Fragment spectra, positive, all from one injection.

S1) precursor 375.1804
71.049:61[C4H7O+] 89.060:58 99.044:69[C5H7O2+] 107.049:59[C7H7O+] 131.049:149[C9H7O+] 133.065:71[C9H9O+] 135.080:60[C9H11O+] 137.060:999[C8H9O2+] 138.063:105 147.044:74[C9H7O2+] 151.075:144[C9H11O2+] 161.060:96[C10H9O2+] 163.075:538[C10H11O2+] 164.079:65 167.070:639[C9H11O3+] 168.074:56 175.075:87[C11H11O2+] 177.091:405[C11H13O2+ loss of C10H14O4] 178.094:57 179.070:149[C10H11O3+ loss of C11H16O3] 181.049:54[C9H9O4+ loss of C12H18O2] 193.086:277[C11H13O3+ loss of C10H14O3]
-> The ion is C21H27O6+. It comes off at 2.6 min.
Chance of each structure: 0.18 COc1cc(CC(CO)C(CO)Cc2cc(OC)c(O)c(OC)c2)ccc1O as [M+H-H2O]+; 0.04 COc1cc(CC2COCC2Cc2cc(OC)c(O)c(OC)c2)ccc1O as [M+H]+ (in silico); 0.78 not listed

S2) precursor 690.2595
71.049:48[C4H7O+] 85.028:77[C4H5O2+] 129.055:39 153.054:40 155.072:36 164.092:21 181.049:999[C9H9O4+] 182.053:100 185.081:165[C9H13O4+] 199.060:67[C9H11O5+] 235.060:41[C12H11O5+] 309.096:29 325.091:56[C15H17O8+] 343.101:51[C15H19O9+]
-> Likely formula C30H40O17 ([M+NH4]+, ion C30H44NO17+). Class: Tannins. It comes off at 2.6 min.
Chance of each structure for C30H40O17 [M+NH4]+: 0.07 COc1cc(OC)c(OC2OC(COC(=O)c3cc(OC)c(OC4OC(C)C(O)C(O)C4O)c(OC)c3)C(O)C(O)C2O)c(OC)c1 (in silico); 0.06 COc1cc(OC2OC(COC(=O)c3cc(OC)c(OC4OC(C)C(O)C(O)C4O)c(OC)c3)C(O)C(O)C2O)cc(OC)c1OC (in silico); 0.87 not listed

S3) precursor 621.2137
70.066:13 137.061:29 148.077:12 149.062:13 152.072:70 156.078:11 165.056:12 167.072:17 176.046:14 180.104:13 181.049:135[C9H9O4+] 197.084:47 203.033:16[C11H7O4+] 204.078:47[C12H12O3+•] 220.034:359[C9H9NaO5+•] 221.042:54[C9H10NaO5+] 331.120:17 365.085:86 381.083:14 383.101:16 439.125:13 621.214:999[C28H38NaO14+ (precursor)]
-> Likely formula C28H38O14 ([M+Na]+, ion C28H38NaO14+). It comes off at 2.6 min.

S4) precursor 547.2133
70.066:13 84.081:16 86.097:9 107.087:7 123.045:8 127.040:14 151.040:11 153.092:9 163.114:11 180.105:37 181.050:92[C9H9O4+] 181.124:24 205.047:50[C9H10NaO4+] 227.131:24 232.072:8 246.112:8 267.157:44[C13H24NaO4+] 285.130:246[C12H22NaO6+] 286.138:37 301.098:8 325.105:9 547.215:999[C26H36NaO11+ (precursor)]
-> Likely formula C26H36O11 ([M+Na]+, ion C26H36NaO11+). Class: Lignan glycosides. This ion alone may not settle the call. It comes off at 2.5 min.

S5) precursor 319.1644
106.065:21 124.076:47[C7H10NO+ loss of C10H13NO3] 132.081:21 135.068:22 148.076:940[C9H10NO+ loss of C8H13NO3] 149.079:92 166.086:999[C9H12NO2+ loss of C8H11NO2] 167.090:107 176.071:37 194.081:542[C10H12NO3+ loss of C7H11NO] 195.085:67 231.149:46[C14H19N2O+ loss of C3H4O3] 259.144:36 273.159:251[C16H21N2O2+ loss of CH2O2] 274.162:58 291.169:38 301.153:139[C17H21N2O3+ loss of H2O] 302.157:35 319.165:31[C17H23N2O4+ (precursor)]
-> Likely formula C17H22N2O4 ([M+H]+, ion C17H23N2O4+). It comes off at 2.9 min.

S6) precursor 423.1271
89.060:151[C4H9O2+] 99.045:114[C5H7O2+] 109.066:131 123.044:222[C7H7O2+] 124.076:149 137.060:169[C8H9O2+] 153.055:219[C8H9O3+] 155.070:154[C8H11O3+] 165.055:376[C9H9O3+] 167.070:368[C9H11O3+] 180.078:288[C10H12O3+•] 181.049:977[C9H9O4+] 193.050:146[C10H9O4+] 197.045:458[C9H9O5+] 207.065:162[C11H11O4+] 208.073:999[C11H12O4+•] 209.079:154 225.075:326[C11H13O5+ loss of C9H10O5] 226.084:509[C11H14O5+•] 251.129:137 340.046:119 405.196:119
-> Likely formula C20H22O10 ([M+H]+, ion C20H23O10+). It comes off at 2.7 min.
Chance of each structure for C20H22O10 [M+H]+: 0.47 COc1cc(C(=O)C(CO)Oc2c(OC)cc(C(=O)O)cc2OC)cc(OC)c1O; 0.53 not listed

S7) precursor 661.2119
81.034:29 137.061:38 140.048:30 149.062:47 151.039:165[C8H7O3+] 155.072:52 177.055:336[C10H9O3+] 178.060:36 181.049:999[C9H9O4+] 182.053:113 199.063:52 207.068:29 209.081:81[C11H13O4+] 273.116:31 301.107:67[C17H17O5+] 325.097:49 447.354:26
-> The ion is C32H37O15+. It comes off at 2.8 min.

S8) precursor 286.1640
95.086:54[C7H11+ loss of C7H13NO5] 101.060:187[C5H9O2+ loss of C9H15NO3] 111.080:85[C7H11O+ loss of C7H13NO4] 113.060:77[C6H9O2+ loss of C8H15NO3] 123.080:67[C8H11O+ loss of C6H13NO4] 125.060:999[C7H9O2+ loss of C7H15NO3] 126.063:94 127.075:291[C7H11O2+ loss of C7H13NO3] 129.055:104[C6H9O3+ loss of C8H15NO2] 139.075:138[C8H11O2+ loss of C6H13NO3] 141.091:54[C8H13O2+ loss of C6H11NO3] 187.111:58[C13H15O+ loss of CH9NO4] 205.122:93[C13H17O2+ loss of CH7NO3] 209.117:387[C12H17O3+ loss of C2H7NO2] 210.120:58 215.106:74[C14H15O2+ loss of H9NO3] 233.117:123[C14H17O3+ loss of 2 H2O + NH3] 251.127:770[C14H19O4+ loss of H2O + NH3] 252.130:130 269.137:903[C14H21O5+ loss of NH3] 270.141:180 286.164:67[C14H24NO5+ (precursor)]
-> Likely formula C14H20O5 ([M+NH4]+, ion C14H24NO5+). It comes off at 2.6 min.
Chance of each structure for C14H20O5 [M+NH4]+: 0.47 CC1(C2CCC(C3(C)CCC(=O)O3)O2)CCC(=O)O1; 0.53 not listed

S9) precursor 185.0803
55.935:61 72.081:168 73.084:111 84.960:227 102.970:58 105.935:51 110.036:54 123.945:70 125.060:388[C7H9O2+ loss of C2H4O2] 128.951:53 139.039:32 143.997:40 146.961:38 153.054:999[C8H9O3+ loss of CH4O] 154.062:278[C8H10O3+•] 155.066:29 162.007:53 163.028:28 163.940:100 170.057:50 181.951:67 185.081:374[C9H13O4+ (precursor)]
-> Likely formula C9H12O4 ([M+H]+, ion C9H13O4+). It comes off at 2.8 min.
Chance of each structure for C9H12O4 [M+H]+: 0.13 3,4,5-Trimethoxyphenol, COc1cc(O)cc(OC)c1OC; 0.13 2,4,5-trimethoxyphenol, COc1cc(OC)c(OC)cc1O; 0.03 2,4,6-Trimethoxyphenol, COc1cc(OC)c(O)c(OC)c1; 0.71 not listed

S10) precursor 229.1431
55.055:22 57.034:125[C3H5O+ loss of C9H16O3] 59.050:37 67.054:544[C5H7+ loss of C7H14O4] 68.058:33 71.049:33 81.070:66[C6H9+ loss of C6H12O4] 83.086:57[C6H11+ loss of C6H10O4] 85.065:28 91.054:36 93.070:34 95.085:65[C7H11+ loss of C5H10O4] 103.039:43[C4H7O3+ loss of C8H14O] 109.101:999[C8H13+ loss of C4H8O4] 110.104:118 111.080:43[C7H11O+ loss of C5H10O3] 119.086:75[C9H11+ loss of C3H10O4] 137.096:55[C9H13O+ loss of C3H8O3] 155.107:103[C9H15O2+ loss of C3H6O2] 173.117:292[C9H17O3+ loss of C3H4O] 174.121:37 229.143:393[C12H21O4+ (precursor)]
-> The ion is C12H21O4+. Possibly formed in the source. It comes off at 2.5 min.

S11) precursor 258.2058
55.055:41[C4H7+] 70.065:41[C4H8N+ loss of C10H20O3] 73.028:26 81.070:26 83.086:63[C6H11+ loss of C8H17NO3] 93.070:39 95.085:33 99.044:40[C5H7O2+ loss of C9H21NO] 107.085:25 109.101:43[C8H13+ loss of C6H15NO3] 116.071:78[C5H10NO2+ loss of C9H18O] 119.085:23 125.096:40[C8H13O+ loss of C6H15NO2] 126.091:105[C7H12NO+ loss of C7H16O2] 135.080:25 137.096:27 164.094:67 199.133:999[C11H19O3+ loss of C3H9N] 200.136:129 207.138:27 225.148:31 258.206:427[C14H28NO3+ (precursor)]
-> The ion is C14H28NO3+. It comes off at 2.5 min.
Chance of each structure for C14H28NO3 [M]+: 0.12 CC(=O)CCCCCCC(=O)OCC[N+](C)(C)C (in silico); 0.05 C[N+](C)(C)CCOC(=O)CCCCCCCC=O (in silico); 0.83 not listed

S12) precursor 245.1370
67.054:349[C5H7+ loss of C7H14O5] 69.070:110[C5H9+ loss of C7H12O5] 79.054:149[C6H7+ loss of C6H14O5] 81.070:181[C6H9+ loss of C6H12O5] 93.070:246[C7H9+ loss of C5H12O5] 95.085:144[C7H11+ loss of C5H10O5] 107.085:136[C8H11+ loss of C4H10O5] 109.101:549[C8H13+ loss of C4H8O5] 111.117:146[C8H15+ loss of C4H6O5] 119.085:170[C9H11+ loss of C3H10O5] 121.101:868[C9H13+ loss of C3H8O5] 122.105:106 135.117:273[C10H15+ loss of C2H6O5] 139.112:474[C9H15O+ loss of C3H6O4] 145.101:162[C11H13+ loss of CH8O5] 163.112:406[C11H15O+ loss of CH6O4] 173.117:247[C9H17O3+ loss of C3H4O2] 181.122:128[C11H17O2+ loss of CH2O2 + H2O] 185.117:100[C10H17O3+ loss of C2H4O2] 227.127:335[C12H19O4+ loss of H2O] 229.143:216 245.138:999[C12H21O5+ (precursor)]
-> Likely formula C12H20O5 ([M+H]+, ion C12H21O5+). It comes off at 2.7 min.
Chance of each structure for C12H20O5 [M+H]+: 0.09 Pandangolide 1a, CC1CCCCCC(O)C(=O)C(O)CC(=O)O1; 0.05 6-[5-(carboxymethyl)oxolan-2-yl]hexanoic acid, O=C(O)CCCCCC1CCC(CC(=O)O)O1; 0.03 O=C(O)CCCCCCCC1OC(=O)CC1O; 0.83 not listed

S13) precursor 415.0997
70.066:40 99.044:109[C5H7O2+] 109.066:59 123.045:44 123.082:55 125.061:43 137.061:47 139.077:42 149.097:40 165.093:38 167.072:72 176.046:70 181.052:66 183.104:61 187.037:138[C9H8NaO3+] 201.055:148[C12H9O3+] 209.121:43 218.055:153[C10H11NaO4+•] 220.034:710[C9H9NaO5+•] 221.042:101[C9H10NaO5+ loss of C10H10O4] 363.185:56 415.100:999[C19H20NaO9+ (precursor)]
-> Likely formula C19H20O9 ([M+Na]+, ion C19H20NaO9+). It comes off at 2.7 min.
Chance of each structure for C19H20O9 [M+Na]+: 0.09 COc1cc(C(=O)C(CO)Oc2c(OC)cc(C(=O)O)cc2OC)ccc1O (in silico); 0.03 COc1cc(C(=O)COC(=O)c2cc(OC)c(O)c(OC)c2)cc(OC)c1O; 0.88 not listed

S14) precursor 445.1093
85.029:43[C4H5O2+] 95.050:42[C6H7O+] 99.045:59[C5H7O2+] 103.040:48[C4H7O3+] 107.087:47 109.066:46[C7H9O+] 127.040:40 127.077:41 137.061:41 176.044:120[C8H9NaO3+•] 183.104:41 217.047:232[C10H10NaO4+] 218.055:47 220.034:890[C9H9NaO5+•] 221.042:117[C9H10NaO5+] 231.063:185[C11H12NaO4+] 247.061:47[C13H11O5+ loss of C7H11NaO5] 248.066:112[C11H13NaO5+•] 249.074:45[C11H14NaO5+ loss of C9H8O5] 393.234:43 401.126:46 445.108:999[C20H22NaO10+ (precursor)]
-> Likely formula C20H22O10 ([M+Na]+, ion C20H22NaO10+). It comes off at 2.7 min.
Chance of each structure for C20H22O10 [M+Na]+: 0.49 COc1cc(C(=O)C(CO)Oc2c(OC)cc(C(=O)O)cc2OC)cc(OC)c1O; 0.51 not listed

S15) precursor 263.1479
55.055:167[C4H7+] 67.054:335[C5H7+ loss of C7H16O6] 81.070:127[C6H9+ loss of C6H14O6] 83.086:240[C6H11+ loss of C6H12O6] 93.070:112[C7H9+ loss of C5H14O6] 97.101:770[C7H13+ loss of C5H10O6] 99.044:158 107.085:221[C8H11+ loss of C4H12O6] 109.101:615[C8H13+ loss of C4H10O6] 125.096:999[C8H13O+ loss of C4H10O5] 126.101:99 135.080:135[C9H11O+ loss of C3H12O5] 155.107:155 171.101:178[C9H15O3+ loss of C3H8O3] 173.117:384 189.112:885[C9H17O4+ loss of C3H6O2] 190.115:103 209.153:113 227.127:953[C12H19O4+ loss of 2 H2O] 228.131:161 229.143:644 245.138:610[C12H21O5+ loss of H2O]
-> [M+H]+ of C12H22O6. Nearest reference: MG 9:1;O2; the fit is partial. The places of the oxygens and of any double bond are not determined. Class: monoacylglycerol. It comes off at 2.5 min.

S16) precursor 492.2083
71.049:117[C4H7O+] 85.028:23 109.028:20 113.060:47[C6H9O2+] 127.039:33 127.075:171[C7H11O2+] 131.070:68[C6H11O3+] 145.049:25 145.086:999[C7H13O3+] 146.089:90 191.094:44 249.079:20 257.101:21 275.111:24 295.132:34 313.142:32 447.346:28
-> Likely formula C21H30O12 ([M+NH4]+, ion C21H34NO12+). It comes off at 2.7 min.

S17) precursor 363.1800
107.049:36 109.065:46[C7H9O+] 121.065:74[C8H9O+] 125.060:48[C7H9O2+] 131.049:89[C9H7O+] 133.065:213[C9H9O+] 135.081:67[C9H11O+] 137.060:999[C8H9O2+] 138.063:114 149.060:199[C9H9O2+] 151.039:409[C8H7O3+] 151.075:76[C9H11O2+] 153.056:40 163.075:422[C10H11O2+] 164.079:48 165.055:44[C9H9O3+ loss of C11H18O3] 167.070:238[C9H11O3+ loss of C11H16O3] 177.055:42[C10H9O3+ loss of C10H18O3] 178.062:151[C10H10O3+•] 196.073:99 203.107:46[C13H15O2+ loss of C7H12O4] 363.184:140[C20H27O6+ (precursor)]
-> Likely formula C20H26O6 ([M+H]+, ion C20H27O6+). It comes off at 2.5 min.
Chance of each structure for C20H26O6 [M+H]+: 0.14 Secoisolariciresinol, COc1cc(CC(CO)C(CO)Cc2ccc(O)c(OC)c2)ccc1O; 0.06 COc1cc(C(O)C(C)C(C)C(O)c2ccc(O)c(OC)c2)ccc1O; 0.03 Ligraminol E, COc1cc(CC(CO)Oc2ccc(CCCO)cc2OC)ccc1O; 0.77 not listed

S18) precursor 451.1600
73.029:146[C3H5O2+] 95.050:97[C6H7O+] 123.045:117 137.060:353[C8H9O2+] 140.048:114 153.055:500[C8H9O3+] 155.070:397[C8H11O3+] 165.055:254[C9H9O3+] 167.070:317[C9H11O3+] 179.073:101 180.080:172 181.049:999[C9H9O4+] 193.052:134 195.067:107 197.083:106 207.068:243 208.073:747[C11H12O4+•] 209.080:300[C11H13O4+] 225.075:638[C11H13O5+] 226.083:516[C11H14O5+•] 227.091:260[C11H15O5+] 451.165:219
-> The ion is C22H27O10+. It comes off at 2.7 min.

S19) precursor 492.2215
85.029:85[C4H5O2+] 99.045:62 107.049:271[C7H7O+] 127.077:63 133.065:172[C9H9O+] 145.086:132[C7H13O3+] 151.041:83 181.049:883[C9H9O4+] 182.053:194 199.078:58 211.075:112[C14H11O2+] 225.094:83 237.091:576[C16H13O2+] 238.094:116 247.100:78 253.089:73 275.091:166[C15H15O5+] 276.098:86 277.126:83 295.132:999[C19H19O3+ loss of C6H15NO6] 296.135:239 297.151:63
-> Likely formula C25H30O9 ([M+NH4]+, ion C25H34NO9+). It comes off at 2.8 min.

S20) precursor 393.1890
99.045:44[C5H7O2+] 103.055:42[C8H7+] 107.049:64[C7H7O+] 109.066:43 131.049:118[C9H7O+] 133.065:52[C9H9O+] 135.081:60[C9H11O+] 137.060:948[C8H9O2+] 138.063:98 149.025:77 150.027:55 151.075:107[C9H11O2+] 163.075:456[C10H11O2+] 164.079:60 167.070:894[C9H11O3+] 168.074:108 175.076:72[C11H11O2+] 181.049:81[C9H9O4+] 193.086:72[C11H13O3+] 203.109:42 375.183:40 393.188:999[C21H29O7+ (precursor)]
-> Likely formula C21H28O7 ([M+H]+, ion C21H29O7+). Class: Dibenzylbutane lignans. It comes off at 2.6 min.
Chance of each structure for C21H28O7 [M+H]+: 0.44 COc1cc(CC(CO)C(CO)Cc2cc(OC)c(O)c(OC)c2)ccc1O; 0.56 not listed

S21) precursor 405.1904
105.070:21 107.049:53[C7H7O+] 131.049:62[C9H7O+] 133.065:40 137.060:26 145.065:22 147.044:22 151.075:41[C9H11O2+] 161.059:77[C10H9O2+] 163.075:179[C10H11O2+] 167.070:999[C9H11O3+] 168.073:112 177.091:24 179.070:34 181.086:61[C10H13O3+] 187.075:27 193.086:228[C11H13O3+] 194.089:31 219.101:24 355.153:30
-> The ion is C22H29O7+. It comes off at 2.5 min.

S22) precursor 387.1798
99.044:106[C5H7O2+] 107.050:122 131.049:168[C9H7O+] 133.065:100[C9H9O+] 137.060:123[C8H9O2+] 151.075:170[C9H11O2+] 161.059:209[C10H9O2+] 163.075:526[C10H11O2+] 167.070:999[C9H11O3+] 168.073:111 177.091:85[C11H13O2+] 179.070:108[C10H11O3+] 181.086:235[C10H13O3+] 187.075:99[C12H11O2+] 192.039:393 193.086:677[C11H13O3+ loss of C11H14O3] 194.090:106 203.070:92[C12H11O3+ loss of C10H16O3] 209.117:163[C12H17O3+ loss of C10H10O3] 323.126:126[C20H19O4+ loss of C2H8O2] 355.154:269[C21H23O5+ loss of CH4O] 387.182:148[C22H27O6+ (precursor)]
-> The ion is C22H27O6+. It comes off at 2.6 min.

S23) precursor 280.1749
55.055:67[C4H7+] 67.054:56[C5H7+] 83.086:91[C6H11+ loss of C6H15NO6] 97.101:333[C7H13+ loss of C5H13NO6] 98.975:62 99.044:66[C5H7O2+ loss of C7H19NO4] 107.085:102[C8H11+ loss of C4H15NO6] 116.986:57 125.096:576[C8H13O+ loss of C4H13NO5] 126.100:60 135.081:74[C9H11O+ loss of C3H15NO5] 137.060:173[C8H9O2+ loss of C4H17NO4] 151.039:59[C8H7O3+ loss of C4H19NO3] 153.091:62[C9H13O2+ loss of C3H13NO4] 171.101:142[C9H15O3+ loss of C3H11NO3] 189.112:707[C9H17O4+ loss of C3H9NO2] 190.115:85 210.072:59 227.127:999[C12H19O4+ loss of 2 H2O + NH3] 228.131:166 245.138:760[C12H21O5+ loss of H2O + NH3] 246.141:136
-> Likely formula C12H22O6 ([M+NH4]+, ion C12H26NO6+). It comes off at 2.5 min.

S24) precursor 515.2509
85.028:196[C4H5O2+] 103.039:153[C4H7O3+] 107.085:196[C8H11+] 109.066:102 109.102:117[C8H13+] 127.039:247[C6H7O3+] 133.101:969[C10H13+] 134.106:120 135.082:101 137.096:617[C9H13O+] 145.050:155[C6H9O4+] 149.133:193[C11H17+] 151.039:441[C8H7O3+] 151.111:214[C10H15O+] 152.044:107 165.127:222[C11H17O+] 169.051:114 191.143:933[C13H19O+] 192.149:122 209.153:999[C13H21O2+] 210.160:127 410.140:105
-> Likely formula C25H38O11 ([M+H]+, ion C25H39O11+). Class: Saccharolipids. It comes off at 2.9 min.
Chance of each structure for C25H38O11 [M+H]+: 0.08 CC1=CC(=O)CC(C)(C)C1C=CC(C)OC1OC(CO)C(O)C(OC(=O)CC(C)(O)CC(=O)O)C1O (in silico); 0.07 CC1=CC(=O)CC(C)(C)C1C=CC(C)OC1OC(COC(=O)CC(C)(O)CC(=O)O)C(O)C(O)C1O (in silico); 0.85 not listed

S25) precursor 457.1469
84.081:58 89.060:94[C4H9O2+] 95.049:23 99.044:27 107.085:21 125.096:21 130.086:20 133.086:55[C6H13O3+] 137.060:21 177.112:22 203.068:24 217.047:64[C10H10NaO4+] 230.054:145[C11H11NaO4+•] 231.061:45[C11H12NaO4+] 232.070:999[C11H13NaO4+•] 233.075:152 234.085:44 330.179:45 331.184:100 332.186:26 457.147:672[C22H26NaO9+ (precursor)]
-> Likely formula C22H26O9 ([M+Na]+, ion C22H26NaO9+). It comes off at 2.9 min.
Chance of each structure for C22H26O9 [M+Na]+: 0.13 COc1cc(C(=O)C(CO)Oc2c(OC)cc(C=CCO)cc2OC)cc(OC)c1O (in silico); 0.05 COc1cc(C(O)C(CO)Oc2c(OC)cc(C=CCO)cc2OC)cc2c1OCO2 (in silico); 0.82 not listed

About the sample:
Organism: Homo sapiens
Acquired on: Q Exactive
Preparation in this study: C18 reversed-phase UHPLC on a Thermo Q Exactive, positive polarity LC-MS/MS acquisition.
Material: feces
Method: C18 RP-UHPLC, positive mode, Q Exactive
Title: ONR HumanStudy
